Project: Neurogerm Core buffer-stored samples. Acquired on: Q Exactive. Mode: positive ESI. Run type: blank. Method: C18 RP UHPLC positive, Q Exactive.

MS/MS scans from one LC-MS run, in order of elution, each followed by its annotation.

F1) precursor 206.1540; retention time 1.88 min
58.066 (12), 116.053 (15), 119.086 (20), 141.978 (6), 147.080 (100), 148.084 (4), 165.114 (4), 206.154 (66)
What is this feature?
Composition C13H20NO+; not identified further. (p = 1.00).
Candidates, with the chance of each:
- CC(=O)c1ccc(CC[N+](C)(C)C)cc1 as [M]+ (in silico): 0.13
- CCCNC1CCc2c(O)cccc2C1 as [M+H]+: 0.13
- other: 0.74
Peak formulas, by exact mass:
- m/z 206.154 C13H20NO+ precursor
- m/z 147.080 C10H11O+ (C3H9N lost)
- m/z 119.086 C9H11+ (C4H9NO lost)
- m/z 58.066 C3H8N+ (C10H12O lost)

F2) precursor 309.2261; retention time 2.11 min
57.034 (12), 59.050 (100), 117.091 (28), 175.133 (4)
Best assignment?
Ion C15H33O6+, likely [M+H]+ of C15H32O6; structure open. Class: Organooxygen compounds. (p = 0.99).
Candidates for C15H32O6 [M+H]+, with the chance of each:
- PPG (5), CC(O)COC(C)COC(C)COC(C)COC(C)CO: 0.28
- CC(O)COCC(C)OC(C)COCC(C)OC(C)CO: 0.08
- CC(O)COC(C)COCC(C)OCC(C)OCC(C)O: 0.04
- OCCCOCCCOCCCOCCCOCCCO: 0.03
- other: 0.57
Peak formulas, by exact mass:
- m/z 117.091 C6H13O2+ (C9H20O4 lost)
- m/z 59.050 C3H7O+
- m/z 57.034 C3H5O+

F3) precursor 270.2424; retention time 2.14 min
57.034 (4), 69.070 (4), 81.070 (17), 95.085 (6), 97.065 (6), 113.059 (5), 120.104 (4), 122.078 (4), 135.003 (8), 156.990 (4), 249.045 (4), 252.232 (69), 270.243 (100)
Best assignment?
Composition C16H32NO2+; not identified further. (p = 0.99).
Peak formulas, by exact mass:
- m/z 270.243 C16H32NO2+ precursor
- m/z 252.232 C16H30NO+ (H2O lost)
- m/z 113.059 C6H9O2+ (C10H23N lost)
- m/z 97.065 C6H9O+ (C10H23NO lost)
- m/z 95.085 C7H11+ (C9H21NO2 lost)
- m/z 81.070 C6H9+ (C10H23NO2 lost)
- m/z 69.070 C5H9+
- m/z 57.034 C3H5O+

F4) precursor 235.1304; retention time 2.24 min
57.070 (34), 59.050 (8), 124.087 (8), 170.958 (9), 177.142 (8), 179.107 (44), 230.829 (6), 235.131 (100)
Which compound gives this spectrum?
Composition C12H20NaO3+; not identified further. Another ion of the same compound would help confirm this. (p = 0.98).
Peak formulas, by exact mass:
- m/z 235.131 C12H20NaO3+ precursor
- m/z 179.107 C11H15O2+ (CH5NaO lost)
- m/z 59.050 C3H7O+ (C9H13NaO2 lost)
- m/z 57.070 C4H9+ (C8H11NaO3 lost)

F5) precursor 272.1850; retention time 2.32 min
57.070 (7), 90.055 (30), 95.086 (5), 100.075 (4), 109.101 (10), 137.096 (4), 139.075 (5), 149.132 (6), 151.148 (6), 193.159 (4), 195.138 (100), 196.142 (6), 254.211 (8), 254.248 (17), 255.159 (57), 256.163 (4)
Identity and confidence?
Composition C14H26NO4+; not identified further. (p = 1.00).
Peak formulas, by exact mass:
- m/z 255.159 C14H23O4+ (NH3 lost)
- m/z 195.138 C12H19O2+ (C2H7NO2 lost)
- m/z 151.148 C11H19+ (C3H7NO4 lost)
- m/z 149.132 C11H17+ (C3H9NO4 lost)
- m/z 139.075 C8H11O2+ (C6H15NO2 lost)
- m/z 109.101 C8H13+ (C6H13NO4 lost)
- m/z 95.086 C7H11+ (C7H15NO4 lost)
- m/z 57.070 C4H9+

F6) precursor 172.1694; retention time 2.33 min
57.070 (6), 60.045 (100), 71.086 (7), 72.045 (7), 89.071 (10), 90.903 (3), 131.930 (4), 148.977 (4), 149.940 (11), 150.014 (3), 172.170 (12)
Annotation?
Ion C10H22NO+, likely [M+H]+ of C10H21NO; structure open. (p = 0.94).
Candidates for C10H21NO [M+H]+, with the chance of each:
- N-octan-3-ylacetamide, CCCCCC(CC)NC(C)=O: 0.10
- other: 0.90
Peak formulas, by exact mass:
- m/z 172.170 C10H22NO+ precursor
- m/z 72.045 C3H6NO+ (C7H16 lost)
- m/z 71.086 C5H11+ (C5H11NO lost)
- m/z 60.045 C2H6NO+ (C8H16 lost)
- m/z 57.070 C4H9+ (C6H13NO lost)

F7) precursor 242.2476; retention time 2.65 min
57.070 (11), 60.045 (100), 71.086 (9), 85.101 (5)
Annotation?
Ion C15H32NO+, likely [M+H]+ of C15H31NO; structure open. (p = 0.99).
Candidates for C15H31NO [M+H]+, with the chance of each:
- N-tridecan-2-ylacetamide, CCCCCCCCCCCC(C)NC(C)=O: 0.07
- N-tridecylacetamide, CCCCCCCCCCCCCNC(C)=O: 0.07
- 6-Acetamidotridecane, CCCCCCCC(CCCCC)NC(C)=O: 0.05
- other: 0.81
Peak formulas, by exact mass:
- m/z 85.101 C6H13+ (C9H19NO lost)
- m/z 71.086 C5H11+ (C10H21NO lost)
- m/z 60.045 C2H6NO+ (C13H26 lost)
- m/z 57.070 C4H9+ (C11H23NO lost)

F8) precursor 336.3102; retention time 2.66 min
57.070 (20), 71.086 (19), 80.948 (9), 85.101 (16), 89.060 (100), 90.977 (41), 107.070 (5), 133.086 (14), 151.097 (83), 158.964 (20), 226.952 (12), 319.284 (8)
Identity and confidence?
[M+NH4]+ of C18H38O4: Triethylene Glycol Monododecyl Ether, CCCCCCCCCCCCOCCOCCOCCO, or an isomer much like it. Class: Organooxygen compounds. (p = 0.92).
Candidates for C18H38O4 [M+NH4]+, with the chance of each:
- Triethylene Glycol Monododecyl Ether, CCCCCCCCCCCCOCCOCCOCCO: 0.38
- 2-[2-(2-dodecan-2-yloxyethoxy)ethoxy]ethanol, CCCCCCCCCCC(C)OCCOCCOCCO: 0.05
- 2-[2-(2-dodecan-3-yloxyethoxy)ethoxy]ethanol, CCCCCCCCCC(CC)OCCOCCOCCO: 0.04
- other: 0.53
Peak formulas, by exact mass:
- m/z 319.284 C18H39O4+ (NH3 lost)
- m/z 151.097 C6H15O4+ (C12H27N lost)
- m/z 107.070 C4H11O3+
- m/z 85.101 C6H13+
- m/z 71.086 C5H11+
- m/z 57.070 C4H9+

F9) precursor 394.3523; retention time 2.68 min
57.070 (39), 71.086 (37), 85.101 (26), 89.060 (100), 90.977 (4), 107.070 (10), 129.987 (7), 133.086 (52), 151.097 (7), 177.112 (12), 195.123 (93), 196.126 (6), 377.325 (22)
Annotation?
Ion C21H48NO5+, likely [M+NH4]+ of C21H44O5; structure open. Class: Organooxygen compounds. (p = 0.99).
Candidates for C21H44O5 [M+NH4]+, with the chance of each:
- 2-[2-[2-(2-tridecoxyethoxy)ethoxy]ethoxy]ethanol, CCCCCCCCCCCCCOCCOCCOCCOCCO: 0.30
- 2-[2-[2-[2-(11-methyldodecoxy)ethoxy]ethoxy]ethoxy]ethanol, CC(C)CCCCCCCCCCOCCOCCOCCOCCO: 0.05
- other: 0.65
Peak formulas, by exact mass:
- m/z 377.325 C21H45O5+ (NH3 lost)
- m/z 195.123 C8H19O5+ (C13H29N lost)
- m/z 151.097 C6H15O4+
- m/z 107.070 C4H11O3+
- m/z 85.101 C6H13+
- m/z 71.086 C5H11+
- m/z 57.070 C4H9+

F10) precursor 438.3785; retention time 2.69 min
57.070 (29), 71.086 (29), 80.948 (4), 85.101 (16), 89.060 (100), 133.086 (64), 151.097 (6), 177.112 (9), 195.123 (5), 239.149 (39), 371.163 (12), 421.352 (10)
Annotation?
Ion C23H52NO6+, likely [M+NH4]+ of C23H48O6; structure open. Class: Organooxygen compounds. (p = 0.91).
Candidates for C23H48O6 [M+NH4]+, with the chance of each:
- 2-[2-[2-[2-(2-tridecoxyethoxy)ethoxy]ethoxy]ethoxy]ethanol, CCCCCCCCCCCCCOCCOCCOCCOCCOCCO: 0.30
- CCCCCCCCCCCC(C)OCCOCCOCCOCCOCCO (in silico): 0.07
- other: 0.63
Peak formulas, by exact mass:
- m/z 421.352 C23H49O6+ (NH3 lost)
- m/z 239.149 C10H23O6+ (C13H29N lost)
- m/z 195.123 C8H19O5+
- m/z 151.097 C6H15O4+
- m/z 85.101 C6H13+
- m/z 71.086 C5H11+
- m/z 57.070 C4H9+

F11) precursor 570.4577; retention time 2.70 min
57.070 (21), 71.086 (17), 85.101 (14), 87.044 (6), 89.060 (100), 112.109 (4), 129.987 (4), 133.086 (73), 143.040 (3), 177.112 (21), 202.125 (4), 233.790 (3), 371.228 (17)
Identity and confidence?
Ion C29H64NO9+, likely [M+NH4]+ of C29H60O9; structure open. Class: Organooxygen compounds. (p = 0.93).
Candidates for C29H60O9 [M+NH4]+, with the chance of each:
- CCCCCCCCCCCC(C)OCCOCCOCCOCCOCCOCCOCCOCCO: 0.26
- CCCCCCCCCCCCCOCCOCCOCCOCCOCCOCCOCCOCCO: 0.14
- CCCCCCCCCCC(CC)OCCOCCOCCOCCOCCOCCOCCOCCO (in silico): 0.04
- CCCCCCC(CCCCCC)OCCOCCOCCOCCOCCOCCOCCOCCO (in silico): 0.03
- other: 0.53
Peak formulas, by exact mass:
- m/z 371.228 C16H35O9+ (C13H29N lost)
- m/z 177.112 C8H17O4+
- m/z 133.086 C6H13O3+
- m/z 89.060 C4H9O2+
- m/z 87.044 C4H7O2+
- m/z 85.101 C6H13+
- m/z 71.086 C5H11+
- m/z 57.070 C4H9+

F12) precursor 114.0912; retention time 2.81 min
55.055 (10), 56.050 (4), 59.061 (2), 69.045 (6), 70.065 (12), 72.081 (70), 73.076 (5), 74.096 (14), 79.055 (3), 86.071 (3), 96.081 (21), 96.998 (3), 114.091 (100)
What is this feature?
Composition C6H12NO+; not identified further. (p = 1.00).
Peak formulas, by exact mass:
- m/z 114.091 C6H12NO+ precursor
- m/z 96.081 C6H10N+ (H2O lost)
- m/z 79.055 C6H7+ (H2O + NH3 lost)
- m/z 72.081 C4H10N+ (C2H2O lost)
- m/z 70.065 C4H8N+ (C2H4O lost)
- m/z 56.050 C3H6N+ (C3H6O lost)
- m/z 55.055 C4H7+ (C2H5NO lost)

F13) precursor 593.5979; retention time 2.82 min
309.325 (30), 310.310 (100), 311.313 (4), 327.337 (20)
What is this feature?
Ion C38H77N2O2+, likely [M+H]+ of C38H76N2O2; structure open. Class: Fatty Acyls. (p = 0.99).
Candidates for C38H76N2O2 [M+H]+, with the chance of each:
- CCCCCCCCCCCCCCCCCC(=O)NCCNC(=O)CCCCCCCCCCCCCCCCC: 0.59
- other: 0.41
Peak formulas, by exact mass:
- m/z 327.337 C20H43N2O+
- m/z 310.310 C20H40NO+
- m/z 309.325 C20H41N2+

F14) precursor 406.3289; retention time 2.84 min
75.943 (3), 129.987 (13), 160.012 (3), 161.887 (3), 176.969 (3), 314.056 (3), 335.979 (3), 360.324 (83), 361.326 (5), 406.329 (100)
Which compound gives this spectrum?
Ion C23H45NNaO3+, likely [M+Na]+ of C23H45NO3; structure open. Another ion of the same compound would help confirm this. (p = 0.91).
Peak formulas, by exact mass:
- m/z 406.329 C23H45NNaO3+ precursor
- m/z 360.324 C22H43NNaO+ (CH2O2 lost)

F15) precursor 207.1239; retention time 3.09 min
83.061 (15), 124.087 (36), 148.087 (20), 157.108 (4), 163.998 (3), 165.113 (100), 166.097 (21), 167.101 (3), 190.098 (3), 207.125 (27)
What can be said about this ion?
Ion C10H15N4O+, likely [M+H]+ of C10H14N4O; structure open. (p = 0.81).
Peak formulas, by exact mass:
- m/z 207.125 C10H15N4O+ precursor
- m/z 166.097 C8H12N3O+ (C2H3N lost)
- m/z 165.113 C8H13N4+ (C2H2O lost)
- m/z 157.108 C6H13N4O+ (C4H2 lost)
- m/z 148.087 C8H10N3+ (C2H5NO lost)
- m/z 124.087 C6H10N3+ (C4H5NO lost)
- m/z 83.061 C4H7N2+ (C6H8N2O lost)

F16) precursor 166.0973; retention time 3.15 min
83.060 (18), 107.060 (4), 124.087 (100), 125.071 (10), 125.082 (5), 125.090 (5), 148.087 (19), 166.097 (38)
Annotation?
Composition C8H12N3O+; not identified further. (p = 0.99) May be an in-source fragment of F15.
Peak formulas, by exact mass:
- m/z 166.097 C8H12N3O+ precursor
- m/z 148.087 C8H10N3+ (H2O lost)
- m/z 125.071 C6H9N2O+ (C2H3N lost)
- m/z 124.087 C6H10N3+ (C2H2O lost)
- m/z 107.060 C6H7N2+ (C2H5NO lost)
- m/z 83.060 C4H7N2+ (C4H5NO lost)

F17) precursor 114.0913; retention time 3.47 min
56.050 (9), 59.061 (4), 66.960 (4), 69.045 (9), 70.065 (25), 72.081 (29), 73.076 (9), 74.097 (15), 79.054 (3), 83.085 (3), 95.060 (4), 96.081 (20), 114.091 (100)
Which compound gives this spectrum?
Composition C6H12NO+; not identified further. (p = 1.00).
Peak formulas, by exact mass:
- m/z 114.091 C6H12NO+ precursor
- m/z 96.081 C6H10N+ (H2O lost)
- m/z 79.054 C6H7+ (H2O + NH3 lost)
- m/z 72.081 C4H10N+ (C2H2O lost)
- m/z 70.065 C4H8N+ (C2H4O lost)
- m/z 56.050 C3H6N+ (C3H6O lost)

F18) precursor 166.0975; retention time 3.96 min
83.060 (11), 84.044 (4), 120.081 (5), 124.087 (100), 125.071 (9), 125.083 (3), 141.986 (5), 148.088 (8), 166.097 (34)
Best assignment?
Composition C8H12N3O+; not identified further. (p = 0.99).
Peak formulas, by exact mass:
- m/z 166.097 C8H12N3O+ precursor
- m/z 148.088 C8H10N3+ (H2O lost)
- m/z 125.071 C6H9N2O+ (C2H3N lost)
- m/z 124.087 C6H10N3+ (C2H2O lost)
- m/z 83.060 C4H7N2+ (C4H5NO lost)

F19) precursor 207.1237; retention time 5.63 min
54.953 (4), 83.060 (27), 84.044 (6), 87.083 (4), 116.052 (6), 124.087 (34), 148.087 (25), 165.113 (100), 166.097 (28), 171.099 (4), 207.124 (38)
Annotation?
Ion C10H15N4O+, likely [M+H]+ of C10H14N4O; structure open. (p = 0.81).
Peak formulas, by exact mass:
- m/z 207.124 C10H15N4O+ precursor
- m/z 166.097 C8H12N3O+ (C2H3N lost)
- m/z 165.113 C8H13N4+ (C2H2O lost)
- m/z 148.087 C8H10N3+ (C2H5NO lost)
- m/z 124.087 C6H10N3+ (C4H5NO lost)
- m/z 84.044 C4H6NO+ (C6H9N3 lost)
- m/z 83.060 C4H7N2+ (C6H8N2O lost)

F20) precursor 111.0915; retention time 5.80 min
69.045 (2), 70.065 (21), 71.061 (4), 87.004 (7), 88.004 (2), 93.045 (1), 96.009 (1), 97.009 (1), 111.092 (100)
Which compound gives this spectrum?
Composition C6H11N2+; not identified further. (p = 1.00).
Peak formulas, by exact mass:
- m/z 111.092 C6H11N2+ precursor
- m/z 71.061 C3H7N2+ (C3H4 lost)
- m/z 70.065 C4H8N+ (C2H3N lost)
- m/z 69.045 C3H5N2+ (C3H6 lost)

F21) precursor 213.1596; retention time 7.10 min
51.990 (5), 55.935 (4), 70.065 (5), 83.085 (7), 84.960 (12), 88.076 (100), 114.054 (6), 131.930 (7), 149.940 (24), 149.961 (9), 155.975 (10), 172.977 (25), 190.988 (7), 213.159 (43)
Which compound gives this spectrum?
Ion C11H21N2O2+, likely [M+H]+ of C11H20N2O2; structure open. (p = 0.93).
Peak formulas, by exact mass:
- m/z 213.159 C11H21N2O2+ precursor
- m/z 114.054 C5H8NO2+ (C6H13N lost)
- m/z 88.076 C4H10NO+ (C7H11NO lost)
- m/z 83.085 C6H11+ (C5H10N2O2 lost)
- m/z 70.065 C4H8N+ (C7H13NO2 lost)
